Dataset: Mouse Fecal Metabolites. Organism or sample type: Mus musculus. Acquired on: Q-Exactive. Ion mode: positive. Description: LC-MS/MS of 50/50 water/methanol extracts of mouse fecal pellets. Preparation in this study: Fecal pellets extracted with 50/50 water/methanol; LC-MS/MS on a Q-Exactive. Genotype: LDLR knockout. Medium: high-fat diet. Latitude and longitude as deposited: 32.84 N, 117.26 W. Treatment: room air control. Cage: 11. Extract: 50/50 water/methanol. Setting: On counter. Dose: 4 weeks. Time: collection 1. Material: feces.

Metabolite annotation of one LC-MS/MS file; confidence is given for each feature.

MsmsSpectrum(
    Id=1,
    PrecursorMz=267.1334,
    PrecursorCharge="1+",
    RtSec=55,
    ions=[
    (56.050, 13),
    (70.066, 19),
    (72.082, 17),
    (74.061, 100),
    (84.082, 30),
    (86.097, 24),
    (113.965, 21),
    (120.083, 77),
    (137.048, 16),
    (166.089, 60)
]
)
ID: H-Thr-Phe-OH, CC(O)C(N)C(=O)NC(Cc1ccccc1)C(=O)O or a close isomer (C13H18N2O4, [M+H]+). (p = 0.91).
Structure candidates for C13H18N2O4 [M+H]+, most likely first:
- 0.91 H-Thr-Phe-OH, CC(O)C(N)C(=O)NC(Cc1ccccc1)C(=O)O
- 0.09 none of these
Fragment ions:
- 86.097 C5H12N+
- 84.082 C5H10N+
- 74.061 C3H8NO+
- 72.082 C4H10N+
- 70.066 C4H8N+
- 56.050 C3H6N+

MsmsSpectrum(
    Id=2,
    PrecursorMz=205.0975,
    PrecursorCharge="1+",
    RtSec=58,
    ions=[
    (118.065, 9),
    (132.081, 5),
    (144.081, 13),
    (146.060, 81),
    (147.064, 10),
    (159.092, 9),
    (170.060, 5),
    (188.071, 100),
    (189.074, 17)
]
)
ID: Tryptophan, C11H12N2O2, [M+H]+, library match (level 2). SMILES NC(Cc1c[nH]c2ccccc12)C(=O)O The spectrum does not separate it from O=C(O)CNCc1c[nH]c2ccccc12.
Fragment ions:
- 188.071 C11H10NO2+
- 170.060 C11H8NO+
- 159.092 C10H11N2+
- 146.060 C9H8NO+
- 144.081 C10H10N+
- 132.081 C9H10N+
- 118.065 C8H8N+

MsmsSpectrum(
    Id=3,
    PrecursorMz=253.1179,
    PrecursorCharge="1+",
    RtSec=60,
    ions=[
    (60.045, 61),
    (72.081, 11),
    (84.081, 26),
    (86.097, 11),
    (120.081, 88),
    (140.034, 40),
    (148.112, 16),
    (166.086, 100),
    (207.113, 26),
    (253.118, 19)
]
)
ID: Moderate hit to Ser-phe, NC(CO)C(=O)NC(Cc1ccccc1)C(=O)O; C12H16N2O4 as [M+H]+. The formula is firmer than the structure.
Fragment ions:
- 253.118 C12H17N2O4+ (precursor)
- 207.113 C11H15N2O2+
- 166.086 C9H12NO2+
- 120.081 C8H10N+
- 86.097 C5H12N+
- 84.081 C5H10N+
- 72.081 C4H10N+
- 60.045 C2H6NO+

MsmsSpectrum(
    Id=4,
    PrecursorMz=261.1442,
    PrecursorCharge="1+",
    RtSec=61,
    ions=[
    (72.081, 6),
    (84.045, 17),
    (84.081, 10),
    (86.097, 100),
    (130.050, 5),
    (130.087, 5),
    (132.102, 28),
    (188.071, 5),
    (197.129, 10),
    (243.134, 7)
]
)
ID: C11H20N2O5, [M+H]+: gamma-Glutamylleucine or an isomer (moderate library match). CC(C)CC(N=C(O)CCC(N)C(=O)O)C(=O)O Could also be Leu-Glu (CC(C)CC(N)C(=O)NC(CCC(=O)O)C(=O)O).
Fragment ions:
- 243.134 C11H19N2O4+
- 132.102 C6H14NO2+
- 130.050 C5H8NO3+
- 86.097 C5H12N+
- 84.045 C4H6NO+

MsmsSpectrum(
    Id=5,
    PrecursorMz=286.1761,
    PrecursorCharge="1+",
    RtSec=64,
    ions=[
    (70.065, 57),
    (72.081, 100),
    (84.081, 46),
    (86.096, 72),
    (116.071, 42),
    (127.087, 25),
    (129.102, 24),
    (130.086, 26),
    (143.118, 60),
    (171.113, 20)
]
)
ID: Ion C13H24N3O4+, likely [M+H]+ of C13H23N3O4; structure open. (p = 0.96).
Fragment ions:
- 171.113 C8H15N2O2+
- 143.118 C7H15N2O+
- 130.086 C6H12NO2+
- 129.102 C6H13N2O+
- 127.087 C6H11N2O+
- 116.071 C5H10NO2+
- 86.096 C5H12N+
- 84.081 C5H10N+
- 72.081 C4H10N+
- 70.065 C4H8N+

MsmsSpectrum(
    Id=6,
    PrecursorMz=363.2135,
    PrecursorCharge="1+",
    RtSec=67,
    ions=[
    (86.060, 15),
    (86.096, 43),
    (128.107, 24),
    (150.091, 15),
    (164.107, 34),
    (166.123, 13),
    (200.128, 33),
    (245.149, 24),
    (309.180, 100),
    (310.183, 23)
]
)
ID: Ion C16H31N2O7+, likely [M+H]+ of C16H30N2O7; structure open. (p = 0.96).
Fragment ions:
- 309.180 C16H25N2O4+
- 245.149 C11H21N2O4+
- 200.128 C10H18NO3+
- 166.123 C10H16NO+
- 164.107 C10H14NO+
- 150.091 C9H12NO+
- 128.107 C7H14NO+
- 86.096 C5H12N+
- 86.060 C4H8NO+

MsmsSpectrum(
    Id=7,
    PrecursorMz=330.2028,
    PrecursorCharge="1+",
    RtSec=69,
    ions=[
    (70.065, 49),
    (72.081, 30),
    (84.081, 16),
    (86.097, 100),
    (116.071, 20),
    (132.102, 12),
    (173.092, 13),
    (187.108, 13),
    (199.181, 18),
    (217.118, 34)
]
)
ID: Ion C15H28N3O5+, likely [M+H]+ of C15H27N3O5; structure open. (p = 0.96).
Structure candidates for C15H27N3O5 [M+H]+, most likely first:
- 0.09 Ile-Pro-Thr, CCC(C)C(N)C(=O)N1CCCC1C(=O)NC(C(=O)O)C(C)O
- 0.06 Leu-Pro-Thr, CC(C)CC(N)C(=O)N1CCCC1C(=O)NC(C(=O)O)C(C)O
- 0.85 none of these
Fragment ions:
- 217.118 C9H17N2O4+
- 199.181 C11H23N2O+
- 187.108 C8H15N2O3+
- 173.092 C7H13N2O3+
- 132.102 C6H14NO2+
- 116.071 C5H10NO2+
- 86.097 C5H12N+
- 84.081 C5H10N+
- 72.081 C4H10N+
- 70.065 C4H8N+

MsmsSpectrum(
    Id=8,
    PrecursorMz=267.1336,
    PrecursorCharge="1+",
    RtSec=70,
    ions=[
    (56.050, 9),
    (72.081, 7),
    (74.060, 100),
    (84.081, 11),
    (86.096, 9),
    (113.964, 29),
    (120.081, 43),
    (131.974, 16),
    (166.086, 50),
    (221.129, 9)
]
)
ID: [M+H]+ of C13H18N2O4. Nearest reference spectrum H-Thr-Phe-OH, CC(O)C(N)C(=O)NC(Cc1ccccc1)C(=O)O; the fit is partial, so an isomer is as likely.
Fragment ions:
- 221.129 C12H17N2O2+
- 166.086 C9H12NO2+
- 120.081 C8H10N+
- 86.096 C5H12N+
- 84.081 C5H10N+
- 74.060 C3H8NO+
- 72.081 C4H10N+
- 56.050 C3H6N+

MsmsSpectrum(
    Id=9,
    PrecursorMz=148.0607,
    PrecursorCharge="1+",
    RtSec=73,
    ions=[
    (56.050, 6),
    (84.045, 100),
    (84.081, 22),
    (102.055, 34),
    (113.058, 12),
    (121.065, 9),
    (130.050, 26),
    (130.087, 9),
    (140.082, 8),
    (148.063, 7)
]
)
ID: Formula C5H9NO4, ion [M+H]+. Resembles glutamic acid (NC(CCC(=O)O)C(=O)O) but not peak for peak; possibly an isomer.
Fragment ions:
- 130.050 C5H8NO3+
- 102.055 C4H8NO2+
- 84.045 C4H6NO+
- 56.050 C3H6N+

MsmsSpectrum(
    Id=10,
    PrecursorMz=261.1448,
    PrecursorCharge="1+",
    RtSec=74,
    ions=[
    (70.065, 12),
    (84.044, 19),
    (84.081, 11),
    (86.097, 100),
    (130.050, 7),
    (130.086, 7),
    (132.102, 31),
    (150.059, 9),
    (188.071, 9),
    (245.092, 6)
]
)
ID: Formula C11H20N2O5, ion [M+H]+. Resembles gamma-Glutamylleucine (CC(C)CC(N=C(O)CCC(N)C(=O)O)C(=O)O) but not peak for peak; possibly an isomer. Ambiguous: Leu-Glu (CC(C)CC(N)C(=O)NC(CCC(=O)O)C(=O)O) fits too.
Fragment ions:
- 132.102 C6H14NO2+
- 130.050 C5H8NO3+
- 86.097 C5H12N+
- 84.044 C4H6NO+

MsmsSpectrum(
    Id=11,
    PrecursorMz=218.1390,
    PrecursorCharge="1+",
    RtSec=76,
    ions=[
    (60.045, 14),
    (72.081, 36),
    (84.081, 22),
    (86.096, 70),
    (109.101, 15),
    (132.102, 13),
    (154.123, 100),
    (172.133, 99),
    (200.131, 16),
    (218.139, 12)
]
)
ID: Ion formula C10H20NO4+; adduct and structure open. Likely class: Carboxylic acids and derivatives. (p = 1.00).
Fragment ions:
- 218.139 C10H20NO4+ (precursor)
- 172.133 C9H18NO2+
- 154.123 C9H16NO+
- 132.102 C6H14NO2+
- 109.101 C8H13+
- 86.096 C5H12N+
- 84.081 C5H10N+
- 72.081 C4H10N+
- 60.045 C2H6NO+

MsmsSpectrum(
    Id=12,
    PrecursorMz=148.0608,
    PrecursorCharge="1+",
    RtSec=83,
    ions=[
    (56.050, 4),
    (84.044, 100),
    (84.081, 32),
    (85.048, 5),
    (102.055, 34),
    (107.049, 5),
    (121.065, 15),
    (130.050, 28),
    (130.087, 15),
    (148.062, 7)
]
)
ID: [M+H]+ of C5H9NO4. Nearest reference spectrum glutamic acid, C(=O)(O)CCC(N)C(=O)O; the fit is partial, so an isomer is as likely.
Fragment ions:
- 130.050 C5H8NO3+
- 102.055 C4H8NO2+
- 84.044 C4H6NO+
- 56.050 C3H6N+

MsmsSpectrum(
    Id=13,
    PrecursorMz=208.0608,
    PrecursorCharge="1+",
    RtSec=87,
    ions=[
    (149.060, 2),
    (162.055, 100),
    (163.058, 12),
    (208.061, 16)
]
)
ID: Ion C10H10NO4+, likely [M+H]+ of C10H9NO4; structure open. (p = 0.92).
Fragment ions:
- 208.061 C10H10NO4+ (precursor)
- 162.055 C9H8NO2+

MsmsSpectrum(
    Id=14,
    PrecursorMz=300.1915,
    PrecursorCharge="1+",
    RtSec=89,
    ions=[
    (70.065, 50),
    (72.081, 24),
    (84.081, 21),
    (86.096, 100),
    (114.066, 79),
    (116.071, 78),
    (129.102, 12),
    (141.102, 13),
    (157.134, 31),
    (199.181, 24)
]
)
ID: Ion C14H26N3O4+, likely [M+H]+ of C14H25N3O4; structure open. (p = 0.97).
Structure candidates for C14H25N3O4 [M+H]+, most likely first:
- 0.34 Ala-Ile-Pro, CCC(C)C(NC(=O)C(C)N)C(=O)N1CCCC1C(=O)O
- 0.09 Ala-Leu-Pro, CC(C)CC(NC(=O)C(C)N)C(=O)N1CCCC1C(=O)O
- 0.04 Leu-Ala-Pro, CC(C)CC(N)C(=O)NC(C)C(=O)N1CCCC1C(=O)O
- 0.53 none of these
Fragment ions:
- 199.181 C11H23N2O+
- 157.134 C8H17N2O+
- 141.102 C7H13N2O+
- 129.102 C6H13N2O+
- 116.071 C5H10NO2+
- 114.066 C4H8N3O+
- 86.096 C5H12N+
- 84.081 C5H10N+
- 72.081 C4H10N+
- 70.065 C4H8N+

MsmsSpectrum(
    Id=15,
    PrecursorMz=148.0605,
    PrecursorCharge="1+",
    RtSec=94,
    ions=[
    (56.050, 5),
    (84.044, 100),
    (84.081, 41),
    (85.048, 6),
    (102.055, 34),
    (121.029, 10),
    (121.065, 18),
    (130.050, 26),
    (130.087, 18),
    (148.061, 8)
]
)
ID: Best structure, with high confidence: glutamic acid, NC(CCC(=O)O)C(=O)O (C5H9NO4, [M+H]+). (p = 0.96).
Structure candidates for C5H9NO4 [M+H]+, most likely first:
- 0.96 glutamic acid, NC(CCC(=O)O)C(=O)O
- 0.04 none of these
Fragment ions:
- 148.061 C5H10NO4+ (precursor)
- 130.050 C5H8NO3+
- 102.055 C4H8NO2+
- 84.044 C4H6NO+
- 56.050 C3H6N+

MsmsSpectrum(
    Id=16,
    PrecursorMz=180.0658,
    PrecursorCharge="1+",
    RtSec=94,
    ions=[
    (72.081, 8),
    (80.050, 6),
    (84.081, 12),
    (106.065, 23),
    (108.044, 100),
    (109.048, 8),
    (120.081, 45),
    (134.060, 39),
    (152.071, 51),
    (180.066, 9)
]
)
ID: Ion formula C9H10NO3+; adduct and structure open. (p = 0.99).
Structure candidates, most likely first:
- 0.12 2-[2-formyl-5-(hydroxymethyl)pyrrol-1-yl]propanoic acid, CC(C(=O)O)n1c(C=O)ccc1CO as [M+H-H2O]+ (in silico)
- 0.08 CC1C(=O)OCc2ccc(C=O)n21 as [M+H]+
- 0.80 none of these
Fragment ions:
- 180.066 C9H10NO3+ (precursor)
- 152.071 C8H10NO2+
- 134.060 C8H8NO+
- 108.044 C6H6NO+
- 106.065 C7H8N+
- 80.050 C5H6N+

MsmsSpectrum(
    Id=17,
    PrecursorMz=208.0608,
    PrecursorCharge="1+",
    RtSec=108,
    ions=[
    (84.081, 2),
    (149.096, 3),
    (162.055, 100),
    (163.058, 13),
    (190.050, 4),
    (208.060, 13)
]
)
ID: Ion C10H10NO4+, likely [M+H]+ of C10H9NO4; structure open. (p = 0.95).
Structure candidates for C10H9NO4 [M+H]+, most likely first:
- 0.08 2-(6-hydroxy-2-oxo-1,3-dihydroindol-3-yl)acetic acid, O=C(O)CC1C(=O)Nc2cc(O)ccc21
- 0.07 2-(7-hydroxy-2-oxo-1,3-dihydroindol-3-yl)acetic acid, O=C(O)CC1C(=O)Nc2c(O)cccc21
- 0.05 2-(5-hydroxy-2-oxo-1,3-dihydroindol-3-yl)acetic acid, O=C(O)CC1C(=O)Nc2ccc(O)cc21 (in silico)
- 0.80 none of these
Fragment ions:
- 208.060 C10H10NO4+ (precursor)
- 162.055 C9H8NO2+

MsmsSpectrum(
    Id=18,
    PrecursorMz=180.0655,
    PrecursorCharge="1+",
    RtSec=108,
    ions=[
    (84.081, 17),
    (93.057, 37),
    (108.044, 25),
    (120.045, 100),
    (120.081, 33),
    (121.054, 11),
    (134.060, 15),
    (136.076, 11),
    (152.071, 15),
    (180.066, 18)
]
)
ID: Ion C9H10NO3+, likely [M+H]+ of C9H9NO3; structure open. (p = 0.83).
Fragment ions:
- 180.066 C9H10NO3+ (precursor)
- 152.071 C8H10NO2+
- 136.076 C8H10NO+
- 134.060 C8H8NO+
- 120.045 C7H6NO+
- 108.044 C6H6NO+

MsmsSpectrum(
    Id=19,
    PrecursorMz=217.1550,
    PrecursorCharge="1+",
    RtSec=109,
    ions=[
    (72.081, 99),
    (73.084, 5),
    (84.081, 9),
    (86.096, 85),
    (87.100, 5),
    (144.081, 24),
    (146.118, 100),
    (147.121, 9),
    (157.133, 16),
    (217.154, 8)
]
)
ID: Ion C10H21N2O3+, likely [M+H]+ of C10H20N2O3; structure open. (p = 0.99).
Structure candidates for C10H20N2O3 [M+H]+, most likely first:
- 0.17 Valylvaline, CC(C)C(N)C(=O)NC(C(=O)O)C(C)C
- 0.83 none of these
Fragment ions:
- 217.154 C10H21N2O3+ (precursor)
- 157.133 C8H17N2O+
- 146.118 C7H16NO2+
- 86.096 C5H12N+
- 84.081 C5H10N+
- 72.081 C4H10N+

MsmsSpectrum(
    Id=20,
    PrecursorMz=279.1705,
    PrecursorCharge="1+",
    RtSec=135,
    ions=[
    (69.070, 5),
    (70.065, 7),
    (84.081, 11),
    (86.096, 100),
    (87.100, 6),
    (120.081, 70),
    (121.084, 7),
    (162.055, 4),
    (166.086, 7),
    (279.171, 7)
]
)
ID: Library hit: H-Leu-Phe-OH; C15H22N2O3; [M+H]+; CC(C)CC(N)C(=O)NC(Cc1ccccc1)C(=O)O. Isomers are not excluded.
Fragment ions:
- 279.171 C15H23N2O3+ (precursor)
- 166.086 C9H12NO2+
- 120.081 C8H10N+
- 86.096 C5H12N+
- 84.081 C5H10N+
- 70.065 C4H8N+
- 69.070 C5H9+
